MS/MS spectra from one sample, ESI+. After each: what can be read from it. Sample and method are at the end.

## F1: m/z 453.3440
(70.0655,25) [C4H8N+] / (72.0811,11) [C4H10N+] /
(84.0446,8) [C4H6NO+] / (84.0809,10) [C5H10N+] /
(86.0965,26) [C5H12N+] / (87.0554,6) [C3H7N2O+] /
(88.0402,5) [C3H6NO2+] / (96.0808,19) [C6H10N+] /
(102.0551,7) [C4H8NO2+] / (110.0715,8) [C5H8N3+] /
(113.1075,10) [C6H13N2+] / (114.0915,53) [C6H12NO+] /
(116.0706,5) [C5H10NO2+] / (120.0809,11) [C8H10N+] /
(129.1024,7) [C6H13N2O+] / (136.0760,16) [C8H10NO+] /
(147.1133,5) [C6H15N2O2+] / (209.1651,51) [C12H21N2O+] /
(210.1716,8) / (226.1915,17) [C12H24N3O+] /
(227.1788,8) [C17H23+] / (228.1594,15) [C12H22NO3+] /
(322.2482,41) [C18H32N3O2+] / (323.2519,12) /
(340.2663,6) [C23H34NO+] / (435.3334,65) [C24H43N4O3+ loss of H2O] /
(436.3367,24) / (453.3442,100) [precursor]
Result: The ion is C24H45N4O4+. Class: Lactams. Estimated probability 0.99. RT = 2.4 min

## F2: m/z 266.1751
(55.0551,6) [C4H7+] / (59.0501,5) [C3H7O+] /
(69.0702,16) [C5H9+] / (70.0661,5) [C4H8N+] /
(72.0817,5) [C4H10N+] / (81.0700,10) [C6H9+] /
(84.0808,11) [C5H10N+] / (86.0974,5) [C5H12N+] /
(93.0709,7) [C7H9+] / (95.0855,8) [C7H11+] /
(107.0860,8) [C8H11+] / (120.0823,5) /
(121.0399,9) / (123.1185,7) /
(139.0504,89) / (148.0759,11) [C9H10NO+] /
(162.0938,5) / (176.1070,15) [C11H14NO+ loss of C4H10O2] /
(192.1384,13) [C12H18NO+ loss of C3H6O2] / (203.1462,8) /
(204.1414,9) / (216.1381,17) [C14H18NO+ loss of CH6O2] /
(231.1415,7) / (234.1275,5) /
(234.1488,100) [C14H20NO2+ loss of CH4O] / (235.1525,20) /
(249.1154,6) / (249.1521,5)
Result: The ion is C15H24NO3+. Estimated probability 1.00. RT = 2.6 min

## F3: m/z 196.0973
(55.0547,8) [C4H7+] / (67.0546,16) [C5H7+] /
(69.0704,6) [C5H9+] / (71.0131,17) [C3H3O2+] /
(79.0544,8) [C6H7+] / (81.0701,23) [C6H9+] /
(83.0494,7) [C5H7O+] / (91.0542,11) [C7H7+] /
(93.0699,14) [C7H9+] / (95.0491,6) [C6H7O+] /
(97.0650,8) [C6H9O+ loss of C4H5NO2] / (105.0700,11) [C8H9+ loss of C2H5NO3] /
(107.0856,21) [C8H11+ loss of C2H3NO3] / (108.0809,97) [C7H10N+ loss of C3H4O3] /
(109.0845,10) / (109.1013,38) [C8H13+ loss of C2HNO3] /
(121.1013,8) / (123.1170,9) /
(124.0760,12) [C7H10NO+ loss of C3H4O2] / (133.1015,28) /
(136.0760,21) [C8H10NO+ loss of C2H4O2] / (139.1122,8) /
(150.0933,10) / (151.1119,30) /
(167.1067,8) / (168.1044,9) /
(179.1092,10) / (196.0972,100) [precursor]
Result: The ion is C10H14NO3+. Estimated probability 0.99. RT = 2.7 min

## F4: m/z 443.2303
(60.0561,14) / (70.0655,14) [C4H8N+] /
(72.0811,75) [C4H10N+] / (84.0808,6) [C5H10N+] /
(86.0965,48) [C5H12N+] / (97.0762,12) [C5H9N2+] /
(107.0493,9) [C7H7O+] / (114.1028,92) [C5H12N3+] /
(116.0711,5) [C5H10NO2+] / (120.0809,7) [C8H10N+] /
(126.0222,6) / (131.1294,45) [C5H15N4+] /
(136.0760,5) [C8H10NO+] / (184.0738,24) /
(185.1649,9) [C10H21N2O+] / (213.1603,5) [C11H21N2O2+] /
(216.1386,5) [C14H18NO+] / (225.0913,14) [C15H13O2+] /
(231.1738,5) [C16H23O+] / (234.1488,73) [C14H20NO2+] /
(235.1523,10) / (260.1281,6) [C15H18NO3+] /
(267.1012,12) [C17H15O3+] / (285.1175,5) [C11H17N4O5+] /
(384.1795,5) [C22H26NO5+ loss of CH5N3] / (425.2197,7) [C23H29N4O4+ loss of H2O] /
(426.2148,4) / (443.2294,100) [precursor]
Result: Likely formula C23H30N4O5 ([M+H]+, ion C23H31N4O5+). Estimated probability 0.94. RT = 2.7 min

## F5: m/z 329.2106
(81.0701,22) [C6H9+] / (83.0857,19) /
(93.0699,18) [C7H9+] / (95.0856,22) [C7H11+] /
(105.0700,24) [C8H9+] / (107.0856,23) [C8H11+] /
(109.1013,20) [C8H13+] / (119.0857,20) [C9H11+] /
(121.1013,27) / (123.0442,16) /
(131.0858,22) [C10H11+] / (133.1014,19) [C10H13+] /
(145.1013,41) [C11H13+] / (147.1170,39) [C11H15+] /
(157.1012,20) [C12H13+] / (159.1169,47) [C12H15+] /
(161.1326,20) [C12H17+] / (171.1169,17) [C13H15+] /
(173.1326,30) [C13H17+] / (183.1170,19) [C14H15+] /
(209.1331,15) [C16H17+] / (253.1947,20) /
(254.2012,15) / (265.1990,27) /
(267.1786,15) / (311.1997,73) [C21H27O2+ loss of H2O] /
(312.2034,20) / (329.2110,100) [precursor]
Result: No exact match. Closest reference: Gitoxigenin, CC12CCC(O)CC1CCC1C2CCC2(C)C(C3=CC(=O)OC3)C(O)CC12O ([M+H-H2O]+ 373.2373), shifted by -44.0262 (-C2H4O). That gives C21H29O3+. The link is tentative. RT = 2.9 min

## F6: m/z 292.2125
(67.0546,39) [C5H7+] / (69.0702,68) [C5H9+] /
(71.0494,37) [C4H7O+] / (79.0544,29) [C6H7+] /
(81.0701,69) [C6H9+] / (83.0858,36) [C6H11+] /
(91.0552,28) [C7H7+] / (93.0699,43) [C7H9+] /
(95.0855,70) [C7H11+] / (99.0441,100) [C5H7O2+] /
(105.0699,50) [C8H9+] / (107.0856,50) [C8H11+] /
(109.1014,32) [C8H13+] / (117.0548,56) [C5H9O3+] /
(119.0858,50) [C9H11+] / (121.1013,34) /
(123.0807,46) [C8H11O+] / (131.0856,28) [C10H11+] /
(133.1014,46) [C10H13+] / (137.0463,49) /
(145.1013,32) [C11H13+] / (147.1169,28) [C11H15+] /
(151.1138,30) / (159.1168,29) [C12H15+] /
(161.1326,27) [C12H17+] / (221.1537,39) [C14H21O2+ loss of H9NO3] /
(229.1603,26) / (275.2003,84)
Result: The ion is C14H30NO5+. This ion alone may not settle the call. Estimated probability 0.93. RT = 3.0 min

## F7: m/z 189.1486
(55.0548,20) [C4H7+] / (67.0550,15) [C5H7+] /
(69.0702,100) [C5H9+] / (71.0498,4) [C4H7O+] /
(73.0653,4) [C4H9O+] / (79.0545,19) [C6H7+] /
(81.0700,63) [C6H9+] / (83.0499,12) [C5H7O+] /
(93.0699,45) [C7H9+ loss of C3H12O3] / (95.0864,30) [C7H11+ loss of C3H10O3] /
(97.0648,31) [C6H9O+ loss of C4H12O2] / (97.1012,51) [C7H13+ loss of C3H8O3] /
(101.0605,4) / (105.9640,9) /
(111.1170,22) [C8H15+ loss of C2H6O3] / (116.9675,9) /
(121.1013,83) / (121.9674,9) /
(122.1059,10) / (139.1120,90) [C9H15O+ loss of CH6O2] /
(139.9841,21) / (140.1167,13) /
(145.1030,9) / (162.0569,11) /
(167.9644,4) / (167.9794,26)
Result: Level 3: related to the [M+H]+ ion of 10-Methoxy-10-oxodecanoic acid, COC(=O)CCCCCCCCC(=O)O, with -CO (-27.9949 Da). That gives C10H20O3 ([M+H]+). The scaffold is a hypothesis. RT = 3.7 min

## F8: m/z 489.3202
(81.0701,64) / (93.0699,45) /
(95.0855,92) / (105.0700,54) [C8H9+] /
(107.0856,85) [C8H11+] / (109.1012,63) [C8H13+] /
(119.0858,76) [C9H11+] / (121.1013,83) /
(131.0859,40) [C10H11+] / (133.1013,65) [C10H13+] /
(135.1170,47) [C10H15+] / (145.1015,79) [C11H13+] /
(147.1171,67) [C11H15+] / (149.0962,100) [C10H13O+] /
(149.1325,40) [C11H17+] / (157.1011,49) [C12H13+] /
(159.1169,91) [C12H15+] / (161.1325,81) [C12H17+] /
(171.1168,50) [C13H15+] / (173.1329,86) [C13H17+] /
(175.1482,61) [C13H19+] / (185.1327,80) [C14H17+] /
(187.1482,74) [C14H19+] / (189.1278,52) [C13H17O+] /
(191.1434,40) [C13H19O+] / (199.1482,69) [C15H19+] /
(201.1641,41) [C15H21+] / (203.1437,40) [C14H19O+]
Result: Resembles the [M+H]+ spectrum of Bridgesigenin A (CC1(CO)CC2C3=CCC4C5(C)CCC(O)C(C)(C)C5CCC4(C)C3(C)C3CC2(CC1O)C(=O)O3, m/z 487.3418); the precursor differs by +O -CH2. So [M+H]+ of C29H44O6. The link is tentative. RT = 3.8 min

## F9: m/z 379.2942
(67.0546,13) [C5H7+] / (69.0702,8) [C5H9+] /
(72.0811,52) [C4H10N+] / (81.0700,23) [C6H9+] /
(93.0699,7) [C7H9+] / (95.0856,13) [C7H11+] /
(107.0857,8) [C8H11+] / (109.1013,14) [C8H13+] /
(119.0857,8) [C9H11+] / (121.1014,8) /
(123.1170,9) [C9H15+] / (133.1012,7) [C10H13+] /
(145.1013,8) [C11H13+] / (147.0807,12) [C10H11O+] /
(151.0754,7) [C9H11O2+] / (159.1172,8) [C12H15+] /
(163.0755,10) [C10H11O2+] / (175.0754,10) [C11H11O2+] /
(227.1796,9) / (245.1897,14) [C17H25O+] /
(255.1738,7) / (273.1840,13) /
(290.2110,11) [C18H28NO2+ loss of C4H11NO] / (344.2584,37) [C22H34NO2+ loss of H2O + NH3] /
(345.2622,12) / (361.2849,100) [C22H37N2O2+ loss of H2O] /
(362.2884,28) / (379.2961,31) [precursor]
Result: Likely formula C22H38N2O3 ([M+H]+, ion C22H39N2O3+). Estimated probability 0.87. RT = 4.0 min

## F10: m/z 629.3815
(81.0702,4) [C6H9+] / (145.1012,5) [C11H13+] /
(168.0679,4) / (175.1122,5) [C12H15O+] /
(195.1173,14) [C15H15+] / (251.1792,49) [C19H23+] /
(252.1826,9) / (260.1119,6) /
(269.1626,6) / (269.1896,100) [C19H25O+] /
(270.1930,21) / (279.1747,4) [C20H23O+] /
(282.1355,8) / (283.1433,11) /
(297.1844,22) [C20H25O2+] / (298.1875,5) /
(315.1952,43) [C20H27O3+] / (316.1984,10) /
(347.1230,4) / (349.1408,5)
Result: The ion is C40H53O6+. Estimated probability 0.95. RT = 4.1 min

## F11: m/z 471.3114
(81.0700,44) / (93.0699,33) [C7H9+] /
(95.0855,98) [C7H11+] / (105.0699,28) [C8H9+] /
(107.0856,61) [C8H11+] / (109.1013,39) [C8H13+] /
(119.0857,55) [C9H11+] / (121.1013,75) /
(133.1014,57) [C10H13+] / (135.1171,36) [C10H15+] /
(145.1014,47) [C11H13+] / (147.1170,54) [C11H15+] /
(149.1327,35) / (159.1169,65) [C12H15+] /
(161.1325,45) [C12H17+] / (163.1481,85) [C12H19+] /
(173.1326,68) [C13H17+] / (175.1483,77) [C13H19+] /
(187.1484,100) [C14H19+] / (189.1642,43) [C14H21+] /
(191.1432,38) [C13H19O+] / (199.1484,27) [C15H19+] /
(201.1642,32) [C15H21+] / (259.1691,26) /
(407.2946,44) / (425.3056,39) [C28H41O3+ loss of CH2O2] /
(431.2771,28) / (453.2999,29) [C29H41O4+ loss of H2O]
Result: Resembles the [M+H-H2O]+ spectrum of Arjungenin (CC1(C)CCC2(C(=O)O)CCC3(C)C(=CCC4C5(C)CC(O)C(O)C(C)(CO)C5CCC43C)C2C1O, m/z 487.3418); the precursor differs by -CH4. That gives C29H43O5+. The link is tentative. RT = 4.1 min

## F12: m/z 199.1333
(55.0548,7) [C4H7+] / (57.0704,7) [C4H9+] /
(69.0702,7) [C5H9+] / (74.0967,18) /
(81.0701,9) [C6H9+] / (83.0494,5) [C5H7O+] /
(83.0857,5) [C6H11+] / (85.0649,6) [C5H9O+] /
(93.0699,9) [C7H9+] / (95.0855,12) [C7H11+] /
(107.0856,15) [C8H11+ loss of C3H8O3] / (111.0442,100) [C6H7O2+ loss of C5H12O] /
(112.0475,6) / (121.1013,6) /
(125.0600,22) [C7H9O2+ loss of C4H10O] / (128.9508,6) /
(135.0806,13) [C9H11O+ loss of C2H8O2] / (135.1171,22) [C10H15+ loss of CH2O2 + H2O] /
(145.1014,19) [C11H13+ loss of 3 H2O] / (153.1277,6) [C10H17O+ loss of CH2O2] /
(163.1118,25) [C11H15O+ loss of 2 H2O] / (181.1225,37) [C11H17O2+ loss of H2O] /
(182.1267,5)
Result: The ion is C11H19O3+. Estimated probability 1.00. RT = 4.1 min

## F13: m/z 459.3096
(81.0701,33) [C6H9+] / (93.0700,21) [C7H9+] /
(95.0856,29) [C7H11+] / (107.0857,32) [C8H11+] /
(109.1025,26) / (119.0859,35) [C9H11+] /
(121.1029,28) / (131.0860,17) [C10H11+] /
(133.1015,24) [C10H13+] / (135.1170,23) [C10H15+] /
(145.1016,26) [C11H13+] / (147.1172,22) [C11H15+] /
(149.0963,100) [C10H13O+] / (157.1012,18) [C12H13+] /
(159.1168,31) [C12H15+] / (161.1326,30) [C12H17+] /
(163.1481,18) [C12H19+] / (171.1167,17) [C13H15+] /
(173.1352,28) / (175.1483,17) [C13H19+] /
(177.1278,17) [C12H17O+] / (185.1331,26) [C14H17+] /
(187.1484,32) [C14H19+] / (199.1515,17) /
(217.1587,17) [C15H21O+] / (233.1532,18) [C15H21O2+] /
(395.2955,21) [C27H39O2+ loss of CH2O2 + H2O] / (413.3061,30) [C27H41O3+ loss of CH2O2]
Result: Level 4: C28H43O5+. RT = 4.1 min

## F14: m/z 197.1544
(57.0340,100) [C3H5O+] / (57.0708,7) [C4H9+] /
(67.0551,6) [C5H7+] / (69.0708,7) [C5H9+] /
(74.0967,26) / (81.0700,33) [C6H9+] /
(83.0864,7) [C6H11+] / (87.0813,10) [C5H11O+] /
(91.0550,6) [C7H7+] / (93.0700,33) [C7H9+] /
(95.0857,15) [C7H11+] / (100.0769,8) /
(105.0712,7) / (107.0857,79) [C8H11+ loss of C4H10O2] /
(108.0902,9) / (109.1023,7) [C8H13+ loss of C4H8O2] /
(111.0440,11) [C6H7O2+ loss of C6H14] / (121.1014,52) /
(122.1058,7) / (123.0820,8) /
(123.1171,39) [C9H15+ loss of C3H6O2] / (125.0963,89) [C8H13O+ loss of C4H8O] /
(126.1013,9) / (133.1026,6) /
(135.1174,11) [C10H15+ loss of C2H6O2] / (161.1326,14) [C12H17+ loss of 2 H2O] /
(179.1458,20) / (197.1564,7)
Result: The ion is C12H21O2+. Estimated probability 0.99. RT = 4.1 min

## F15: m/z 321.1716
(55.0551,20) [C4H7+] / (67.0552,14) [C5H7+] /
(69.0704,23) [C5H9+] / (81.0701,26) [C6H9+] /
(83.0856,25) [C6H11+] / (93.0702,27) [C7H9+] /
(95.0866,33) [C7H11+] / (97.1022,19) [C7H13+] /
(105.0711,20) [C8H9+] / (107.0868,25) [C8H11+] /
(109.1015,39) [C8H13+] / (119.0871,17) /
(121.0663,16) / (121.1014,31) /
(125.0976,17) / (131.0874,14) /
(133.1029,18) / (145.1035,15) /
(165.0548,100) [C9H9O3+] / (167.0704,95) [C9H11O3+] /
(191.0705,23) [C11H11O3+] / (205.0862,68) [C12H13O3+] /
(257.1572,21) / (257.1936,14) /
(275.1639,34) [C17H23O3+ loss of CH2O2] / (285.1483,37) [C18H21O3+ loss of 2 H2O] /
(303.1597,53) [C18H23O4+ loss of H2O] / (303.2368,20)
Result: The ion is C18H25O5+. Estimated probability 0.93. RT = 4.3 min

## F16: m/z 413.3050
(81.0700,13) [C6H9+] / (93.0699,8) [C7H9+] /
(95.0855,18) [C7H11+] / (97.1012,20) /
(105.0699,8) [C8H9+] / (107.0856,14) [C8H11+] /
(109.1013,14) / (119.0857,9) [C9H11+] /
(121.1013,10) / (131.0858,6) [C10H11+] /
(133.1014,11) [C10H13+] / (135.1171,8) [C10H15+] /
(145.1014,17) [C11H13+] / (147.1170,12) [C11H15+] /
(157.1011,9) [C12H13+] / (159.1168,21) [C12H15+] /
(161.1324,9) [C12H17+] / (171.1168,7) [C13H15+] /
(173.1325,10) [C13H17+] / (197.1328,7) [C15H17+] /
(199.1484,6) [C15H19+] / (215.1795,6) [C16H23+] /
(253.1951,12) [C19H25+] / (301.2155,7) [C20H29O2+] /
(395.2947,43) [C27H39O2+ loss of H2O] / (396.2981,17) /
(397.3099,20) / (413.3053,100) [precursor]
Result: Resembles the [M+H-2H2O]+ spectrum of a known compound (COC(=O)C(C)=CCCC(C)C1CCC2C3C(O)CC4CC(O)CCC4(C)C3CC(O)C12C, m/z 427.3207); the precursor differs by -CH2. Ion formula C27H41O3+. The link is tentative. RT = 4.5 min

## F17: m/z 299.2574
(55.0548,47) / (57.0704,28) [C4H9+] /
(67.0546,40) [C5H7+] / (69.0702,100) [C5H9+] /
(81.0700,79) [C6H9+] / (83.0857,88) [C6H11+] /
(93.0699,35) [C7H9+] / (95.0855,89) [C7H11+] /
(97.1012,99) [C7H13+] / (105.0700,23) [C8H9+] /
(107.0856,51) [C8H11+] / (109.1013,76) [C8H13+] /
(111.1169,39) [C8H15+] / (119.0858,32) [C9H11+] /
(121.1014,52) / (123.1168,36) [C9H15+] /
(133.1015,54) [C10H13+] / (135.1170,41) [C10H15+] /
(145.1015,27) / (147.1189,43) /
(149.1324,24) [C11H17+] / (159.1170,26) /
(161.1328,25) [C12H17+] / (211.1484,23) /
(245.2261,26) [C18H29+ loss of 3 H2O] / (253.1947,55) /
(255.2101,27) / (263.2372,26) [C18H31O+ loss of 2 H2O]
Result: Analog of FA 18:2; mass difference +18.0106, +H2O. Ion formula C18H35O3+. The link is tentative. RT = 4.6 min

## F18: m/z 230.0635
(58.0659,2) / (67.0547,1) [C5H7+] /
(72.0816,1) / (81.0706,2) /
(95.0862,1) / (107.0860,1) /
(119.0863,1) / (121.1017,1) /
(133.1028,1) / (157.1027,1) /
(169.0548,1) / (171.1191,1) /
(196.0950,1) / (197.0864,1) /
(202.0324,12) [C11H8NOS+ loss of C2H4] / (203.0382,1) /
(230.0634,100) [precursor]
Result: Likely formula C13H11NOS ([M+H]+, ion C13H12NOS+). Estimated probability 0.74. RT = 4.7 min.
Candidates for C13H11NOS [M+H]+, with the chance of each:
  CCN1C(=O)c2cccc3c(S)ccc1c23 (in silico): 0.19
  not listed: 0.81

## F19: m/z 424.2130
(81.0701,7) [C6H9+] / (93.0701,5) [C7H9+] /
(95.0856,11) [C7H11+] / (105.0711,5) [C8H9+] /
(107.0857,6) [C8H11+] / (109.1013,8) [C8H13+] /
(119.0858,6) [C9H11+] / (121.1016,6) /
(123.1170,6) [C9H15+] / (131.0871,4) /
(133.1013,6) [C10H13+] / (135.1186,4) /
(147.1189,6) / (148.0041,100) /
(149.0960,9) [C10H13O+] / (159.1188,5) /
(161.1343,4) / (173.1352,4) [C10H21S+] /
(299.1973,5) [C18H28NaO2+] / (355.2637,11) /
(373.2726,8) / (424.2130,51) [precursor]
Result: Likely formula C20H35NO5S ([M+Na]+, ion C20H35NNaO5S+). Class: Fatty Acyls. Estimated probability 0.92. RT = 4.7 min

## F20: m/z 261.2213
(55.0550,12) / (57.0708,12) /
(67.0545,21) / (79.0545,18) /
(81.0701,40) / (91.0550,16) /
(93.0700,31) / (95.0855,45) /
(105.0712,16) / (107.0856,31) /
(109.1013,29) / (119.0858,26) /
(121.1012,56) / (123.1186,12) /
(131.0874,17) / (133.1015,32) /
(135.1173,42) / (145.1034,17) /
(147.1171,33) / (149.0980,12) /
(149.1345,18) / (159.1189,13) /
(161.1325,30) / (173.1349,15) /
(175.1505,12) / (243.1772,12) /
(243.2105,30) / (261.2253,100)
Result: Unknown. RT = 4.8 min

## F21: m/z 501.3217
(55.0547,24) / (95.0855,37) [C7H11+] /
(107.0856,30) [C8H11+] / (109.1013,42) [C8H13+] /
(119.0857,35) [C9H11+] / (121.1013,26) /
(133.1013,25) [C10H13+] / (135.1170,34) [C10H15+] /
(145.1014,31) [C11H13+] / (147.1170,31) [C11H15+] /
(149.0962,100) / (159.1168,58) [C12H15+] /
(161.1324,33) [C12H17+] / (173.1326,40) [C13H17+] /
(175.1483,77) [C13H19+] / (185.1327,51) [C14H17+] /
(187.1484,45) [C14H19+] / (199.1484,35) [C15H19+] /
(201.1643,20) [C15H21+] / (203.1433,21) /
(217.1586,29) [C15H21O+] / (221.1536,24) [C14H21O2+] /
(231.1381,21) / (233.1536,32) /
(419.2950,23) [C29H39O2+ loss of CH6O4] / (437.3056,34) [C29H41O3+ loss of CH2O2 + H2O] /
(455.3160,50) / (483.3111,29) [C30H43O5+ loss of H2O]
Result: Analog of ilexgeninA (CC1CCC2(C(=O)O)CCC3(C)C(=CCC4C5(C)CCC(O)C(C)(C(=O)O)C5CCC43C)C2C1(C)O); mass difference -2.0157, -H2. That gives C30H44O6 ([M+H]+). The formula is firmer than the structure. RT = 4.8 min

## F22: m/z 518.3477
(81.0701,36) [C6H9+] / (95.0866,52) [C7H11+] /
(107.0857,51) [C8H11+] / (109.1012,50) [C8H13+] /
(119.0858,38) [C9H11+] / (121.1029,39) /
(130.0881,34) / (131.0858,35) [C10H11+] /
(133.1031,46) / (135.1172,43) [C10H15+] /
(145.1016,36) [C11H13+] / (149.0962,100) [C10H13O+] /
(159.0922,32) / (159.1169,37) [C12H15+] /
(173.1327,41) [C13H17+] / (175.1482,71) [C13H19+] /
(185.1332,35) [C14H17+] / (187.1482,38) [C14H19+] /
(188.0708,97) [C11H10NO2+] / (205.1005,35) [C16H13+] /
(285.1841,68) [C19H25O2+] / (286.1877,57) /
(437.3047,58) [C29H41O3+ loss of CH7NO3] / (455.3157,83) [C29H43O4+ loss of CH5NO2] /
(465.2970,34) [C30H41O4+ loss of 2 H2O + NH3] / (483.3121,40) [C30H43O5+ loss of H2O + NH3] /
(501.3215,86) [C30H45O6+ loss of NH3] / (502.3248,37)
Result: The ion is C30H48NO6+. Estimated probability 0.99. RT = 4.8 min

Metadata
Organism: Mus musculus
Instrument: Q-Exactive
Preparation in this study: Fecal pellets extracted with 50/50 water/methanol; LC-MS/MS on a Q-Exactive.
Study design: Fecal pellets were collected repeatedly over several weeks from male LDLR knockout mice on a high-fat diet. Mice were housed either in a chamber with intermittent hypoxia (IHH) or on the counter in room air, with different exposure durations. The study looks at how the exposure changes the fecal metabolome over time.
Sample metadata: medium: high-fat diet; cage: 11; setting: On counter; extract: 50/50 water/methanol; dose: 4 weeks; time: collection 2; treatment: room air control; latitude and longitude as deposited: 32.84 N, 117.26 W; material: feces; genotype: LDLR knockout
Title: Mouse Fecal Metabolites
